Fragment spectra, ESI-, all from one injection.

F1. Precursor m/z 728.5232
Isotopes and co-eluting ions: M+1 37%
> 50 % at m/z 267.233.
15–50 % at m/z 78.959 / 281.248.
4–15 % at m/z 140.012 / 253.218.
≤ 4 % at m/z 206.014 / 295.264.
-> PE 17:1_18:1, C40H76NO8P, [M-H]-; phosphatidylethanolamine by its class-specific fragments. Retention time: 1.1 min. Collision energy 77.
Peak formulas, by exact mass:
- m/z 281.248 C18H33O2-
- m/z 267.233 C17H31O2-
- m/z 253.218 C16H29O2-
- m/z 140.012 C2H7NO4P-
- m/z 78.959 O3P-

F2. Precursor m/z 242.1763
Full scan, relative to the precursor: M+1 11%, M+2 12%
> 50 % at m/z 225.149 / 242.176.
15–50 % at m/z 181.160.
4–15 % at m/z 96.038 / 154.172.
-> The ion is C13H24NO3-. Estimated probability 0.96. Retention time: 1.0 min. Collision energy 77.
Structure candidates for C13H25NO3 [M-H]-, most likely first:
- 2-amino-8-oxotridecanoic acid, CCCCCC(=O)CCCCCC(N)C(=O)O 6%
- Val-C8:0, CCCCCCCC(=O)NC(C(=O)O)C(C)C 4%
- other 90%
Peak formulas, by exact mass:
- m/z 242.176 precursor
- m/z 225.149 C13H21O3- (NH3 lost)
- m/z 181.160 C12H21O- (CH3NO2 lost)

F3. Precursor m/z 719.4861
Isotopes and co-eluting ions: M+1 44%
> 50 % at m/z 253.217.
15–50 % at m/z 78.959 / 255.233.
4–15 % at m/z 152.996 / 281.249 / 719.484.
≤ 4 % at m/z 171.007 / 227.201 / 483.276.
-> phosphatidylglycerol (or its isomer BMP); PG 16:0_16:1; C38H73O10P; [M-H]-. Retention time: 1.1 min. Collision energy 77.
Peak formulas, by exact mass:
- m/z 719.484 precursor
- m/z 281.249 C18H33O2-
- m/z 255.233 C16H31O2-
- m/z 253.217 C16H29O2-
- m/z 152.996 C3H6O5P-
- m/z 78.959 O3P-

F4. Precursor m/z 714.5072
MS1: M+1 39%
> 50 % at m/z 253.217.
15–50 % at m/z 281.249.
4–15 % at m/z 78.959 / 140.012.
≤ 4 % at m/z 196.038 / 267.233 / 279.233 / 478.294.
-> Fragments are those of a phosphatidylethanolamine. Mass fits PE 16:1_18:1, C39H74NO8P, as [M-H]-. Retention time: 1.1 min. Collision energy 77.
Peak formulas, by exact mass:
- m/z 281.249 C18H33O2-
- m/z 253.217 C16H29O2-
- m/z 140.012 C2H7NO4P-
- m/z 78.959 O3P-

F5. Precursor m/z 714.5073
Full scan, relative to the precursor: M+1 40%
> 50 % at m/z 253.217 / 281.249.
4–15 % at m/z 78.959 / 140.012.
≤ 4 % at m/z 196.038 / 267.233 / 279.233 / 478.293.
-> Fragments are those of a phosphatidylethanolamine. Mass fits PE 16:1_18:1, C39H74NO8P, as [M-H]-. Double-bond positions are not determined. Retention time: 1.0 min. Collision energy 77.
Peak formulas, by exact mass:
- m/z 281.249 C18H33O2-
- m/z 253.217 C16H29O2-
- m/z 140.012 C2H7NO4P-
- m/z 78.959 O3P-

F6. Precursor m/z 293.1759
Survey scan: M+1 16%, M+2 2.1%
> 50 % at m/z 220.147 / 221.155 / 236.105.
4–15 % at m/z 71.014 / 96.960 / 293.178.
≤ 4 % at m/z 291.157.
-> Formula only (level 4): ion C17H25O4-; adduct uncertain. Retention time: 1.1 min. Collision energy 77.
Peak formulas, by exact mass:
- m/z 293.178 precursor
- m/z 236.105 C13H16O4-•
- m/z 221.155 C14H21O2- (C3H4O2 lost)
- m/z 220.147 C14H20O2-•
- m/z 71.014 C3H3O2-

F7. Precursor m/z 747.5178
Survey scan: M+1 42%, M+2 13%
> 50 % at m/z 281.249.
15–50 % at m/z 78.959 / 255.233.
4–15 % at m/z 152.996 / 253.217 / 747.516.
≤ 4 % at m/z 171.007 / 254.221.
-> Level 3: PG 16:0_18:1 | C40H77O10P | [M-H]-. Retention time: 1.1 min. Collision energy 77.
Peak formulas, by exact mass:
- m/z 747.516 precursor
- m/z 281.249 C18H33O2-
- m/z 255.233 C16H31O2-
- m/z 253.217 C16H29O2-
- m/z 152.996 C3H6O5P-
- m/z 78.959 O3P-

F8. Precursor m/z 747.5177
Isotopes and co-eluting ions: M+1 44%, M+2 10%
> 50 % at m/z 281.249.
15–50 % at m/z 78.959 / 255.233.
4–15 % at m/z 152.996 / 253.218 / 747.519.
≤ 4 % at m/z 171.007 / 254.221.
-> Fragments are those of a phosphatidylglycerol (or its isomer BMP). Mass fits PG 16:0_18:1, C40H77O10P, as [M-H]-. Retention time: 1.0 min. Collision energy 77.
Peak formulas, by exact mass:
- m/z 747.519 precursor
- m/z 281.249 C18H33O2-
- m/z 255.233 C16H31O2-
- m/z 253.218 C16H29O2-
- m/z 152.996 C3H6O5P-
- m/z 78.959 O3P-

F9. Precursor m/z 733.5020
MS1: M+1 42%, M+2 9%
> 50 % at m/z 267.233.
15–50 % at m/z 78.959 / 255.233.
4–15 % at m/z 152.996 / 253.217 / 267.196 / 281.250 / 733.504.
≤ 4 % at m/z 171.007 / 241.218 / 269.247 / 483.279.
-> Level 3: PG 16:0_17:1 | C39H75O10P | [M-H]-. Chain lengths come from the fragments; sn-positions and double-bond positions are open. Retention time: 1.1 min. Collision energy 77.
Peak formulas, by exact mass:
- m/z 733.504 precursor
- m/z 267.233 C17H31O2-
- m/z 255.233 C16H31O2-
- m/z 253.217 C16H29O2-
- m/z 152.996 C3H6O5P-
- m/z 78.959 O3P-

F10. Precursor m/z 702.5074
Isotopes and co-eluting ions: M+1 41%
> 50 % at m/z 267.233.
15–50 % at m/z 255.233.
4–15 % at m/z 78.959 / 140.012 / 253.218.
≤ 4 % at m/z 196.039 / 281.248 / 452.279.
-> Head-group and chain ions give phosphatidylethanolamine: PE 16:0_17:1, C38H74NO8P, [M-H]-. Double-bond positions are not determined. Retention time: 1.0 min. Collision energy 77.
Peak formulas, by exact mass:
- m/z 267.233 C17H31O2-
- m/z 255.233 C16H31O2-
- m/z 253.218 C16H29O2-
- m/z 140.012 C2H7NO4P-
- m/z 78.959 O3P-

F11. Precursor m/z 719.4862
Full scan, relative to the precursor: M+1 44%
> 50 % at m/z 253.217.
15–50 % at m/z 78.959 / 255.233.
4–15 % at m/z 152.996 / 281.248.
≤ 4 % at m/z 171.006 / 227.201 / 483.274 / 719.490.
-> Head-group and chain ions give phosphatidylglycerol (or its isomer BMP): PG 16:0_16:1, C38H73O10P, [M-H]-. Retention time: 1.0 min. Collision energy 77.
Peak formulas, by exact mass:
- m/z 719.490 precursor
- m/z 281.248 C18H33O2-
- m/z 255.233 C16H31O2-
- m/z 253.217 C16H29O2-
- m/z 152.996 C3H6O5P-
- m/z 78.959 O3P-

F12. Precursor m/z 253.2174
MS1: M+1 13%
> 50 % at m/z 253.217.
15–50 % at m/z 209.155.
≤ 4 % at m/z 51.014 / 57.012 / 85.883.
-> The ion is C16H29O2-. Possibly formed in the source. Estimated probability 1.00. Retention time: 1.0 min. Collision energy 77.
Peak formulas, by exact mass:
- m/z 253.217 precursor
- m/z 209.155 C13H21O2- (C3H8 lost)

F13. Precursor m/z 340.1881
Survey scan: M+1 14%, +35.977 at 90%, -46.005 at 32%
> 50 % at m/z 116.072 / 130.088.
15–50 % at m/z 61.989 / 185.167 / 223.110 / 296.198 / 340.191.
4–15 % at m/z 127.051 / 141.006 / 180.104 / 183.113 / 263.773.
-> The ion is C16H26N3O5-. Estimated probability 0.99. Retention time: 1.1 min. Collision energy 77.
Peak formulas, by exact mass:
- m/z 340.191 precursor
- m/z 296.198 C15H26N3O3- (CO2 lost)
- m/z 223.110 C11H15N2O3- (C5H11NO2 lost)
- m/z 183.113 C9H15N2O2- (C7H11NO3 lost)
- m/z 180.104 C10H14NO2- (C6H12N2O3 lost)
- m/z 130.088 C6H12NO2-
- m/z 127.051 C5H7N2O2-
- m/z 116.072 C5H10NO2-

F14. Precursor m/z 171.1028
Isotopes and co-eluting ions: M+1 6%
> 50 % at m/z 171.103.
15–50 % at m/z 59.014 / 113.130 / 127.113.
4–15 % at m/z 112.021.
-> The ion is C9H15O3-. Estimated probability 0.98. Retention time: 1.1 min. Collision energy 77.
Peak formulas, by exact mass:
- m/z 171.103 precursor
- m/z 127.113 C8H15O- (CO2 lost)
- m/z 59.014 C2H3O2- (C7H12O lost)

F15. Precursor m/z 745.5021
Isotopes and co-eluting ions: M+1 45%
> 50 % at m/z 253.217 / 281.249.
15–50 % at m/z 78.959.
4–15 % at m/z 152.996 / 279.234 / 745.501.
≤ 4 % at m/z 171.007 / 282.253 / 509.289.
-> phosphatidylglycerol (or its isomer BMP); PG 16:1_18:1; C40H75O10P; [M-H]-. Retention time: 1.0 min. Collision energy 77.
Peak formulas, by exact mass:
- m/z 745.501 precursor
- m/z 281.249 C18H33O2-
- m/z 279.234 C18H31O2-
- m/z 253.217 C16H29O2-
- m/z 152.996 C3H6O5P-
- m/z 78.959 O3P-

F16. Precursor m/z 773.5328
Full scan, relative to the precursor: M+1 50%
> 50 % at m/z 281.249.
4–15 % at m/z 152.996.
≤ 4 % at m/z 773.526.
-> Lipid: PG 18:1_18:1 (C42H79O10P, [M-H]-). Retention time: 1.1 min. Collision energy 77.
Peak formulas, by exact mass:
- m/z 773.526 precursor
- m/z 281.249 C18H33O2-
- m/z 152.996 C3H6O5P-

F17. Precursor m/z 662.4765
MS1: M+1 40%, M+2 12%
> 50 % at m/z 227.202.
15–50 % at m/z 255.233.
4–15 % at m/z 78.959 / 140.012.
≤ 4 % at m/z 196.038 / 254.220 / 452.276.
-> Fragments are those of a phosphatidylethanolamine. Mass fits PE 14:0_16:0, C35H70NO8P, as [M-H]-. Retention time: 1.1 min. Collision energy 77.
Peak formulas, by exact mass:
- m/z 255.233 C16H31O2-
- m/z 227.202 C14H27O2-
- m/z 140.012 C2H7NO4P-
- m/z 78.959 O3P-

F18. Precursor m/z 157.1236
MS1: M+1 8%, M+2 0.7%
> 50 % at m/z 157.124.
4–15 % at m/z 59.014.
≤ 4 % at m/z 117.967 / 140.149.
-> Ion C9H17O2-, likely [M-H]- of C9H18O2; structure open. Estimated probability 0.98. Retention time: 1.1 min. Collision energy 77.
Structure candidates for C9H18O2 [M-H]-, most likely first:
- Heptyl acetate, CCCCCCCOC(C)=O 8%
- 3,5,5-trimethyl-hexanoic acid, CC(CC(=O)O)CC(C)(C)C 7%
- 7-methyloctanoic acid, CC(C)CCCCCC(=O)O 4%
- 4-Methyl-octanoic Acid, CCCCC(C)CCC(=O)O 3%
- other 78%
Peak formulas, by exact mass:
- m/z 157.124 precursor
- m/z 59.014 C2H3O2- (C7H14 lost)

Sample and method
Instrument: Thermo Orbitrap Exploris 240
Run type: pooled QC
Run details: material: Bacterial cells
Data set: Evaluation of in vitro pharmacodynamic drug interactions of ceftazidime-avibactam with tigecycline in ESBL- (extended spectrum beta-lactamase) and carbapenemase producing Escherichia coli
